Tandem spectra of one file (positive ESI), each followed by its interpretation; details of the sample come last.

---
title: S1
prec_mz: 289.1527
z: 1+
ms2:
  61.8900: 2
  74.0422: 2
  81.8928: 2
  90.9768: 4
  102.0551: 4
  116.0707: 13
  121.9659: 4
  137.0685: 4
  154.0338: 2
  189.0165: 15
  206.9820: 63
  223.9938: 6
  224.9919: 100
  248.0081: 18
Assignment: Unknown. Eluted at 7.0 min.

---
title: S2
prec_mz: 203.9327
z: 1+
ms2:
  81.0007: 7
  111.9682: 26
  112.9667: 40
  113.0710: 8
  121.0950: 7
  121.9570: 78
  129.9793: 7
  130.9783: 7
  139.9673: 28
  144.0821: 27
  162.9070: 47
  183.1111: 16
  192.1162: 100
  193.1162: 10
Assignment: Unassigned. Eluted at 7.7 min.

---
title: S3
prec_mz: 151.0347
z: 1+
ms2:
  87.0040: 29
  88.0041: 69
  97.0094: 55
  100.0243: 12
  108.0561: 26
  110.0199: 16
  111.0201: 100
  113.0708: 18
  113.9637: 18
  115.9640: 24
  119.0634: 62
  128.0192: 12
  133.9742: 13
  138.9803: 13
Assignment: No confident match or formula. Eluted at 7.4 min.

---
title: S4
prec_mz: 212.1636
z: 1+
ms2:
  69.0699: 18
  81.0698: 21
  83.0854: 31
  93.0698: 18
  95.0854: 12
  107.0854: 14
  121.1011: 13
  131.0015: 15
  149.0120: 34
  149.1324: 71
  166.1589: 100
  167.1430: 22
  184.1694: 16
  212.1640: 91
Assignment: Ion formula C12H22NO2+; adduct and structure open. Eluted at 4.5 min.
Fragment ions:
- 212.1640 C12H22NO2+ precursor
- 184.1694 C11H22NO+ (CO lost)
- 167.1430 C11H19O+ (CH3NO lost)
- 166.1589 C11H20N+ (CH2O2 lost)
- 149.1324 C11H17+ (CH5NO2 lost)
- 121.1011 C9H13+ (C3H9NO2 lost)
- 107.0854 C8H11+ (C4H11NO2 lost)
- 95.0854 C7H11+ (C5H11NO2 lost)
- 93.0698 C7H9+ (C5H13NO2 lost)
- 83.0854 C6H11+ (C6H11NO2 lost)
- 81.0698 C6H9+ (C6H13NO2 lost)
- 69.0699 C5H9+ (C7H13NO2 lost)

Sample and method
Species: Equus quagga boehmi
Acquired on: Q Exactive
Study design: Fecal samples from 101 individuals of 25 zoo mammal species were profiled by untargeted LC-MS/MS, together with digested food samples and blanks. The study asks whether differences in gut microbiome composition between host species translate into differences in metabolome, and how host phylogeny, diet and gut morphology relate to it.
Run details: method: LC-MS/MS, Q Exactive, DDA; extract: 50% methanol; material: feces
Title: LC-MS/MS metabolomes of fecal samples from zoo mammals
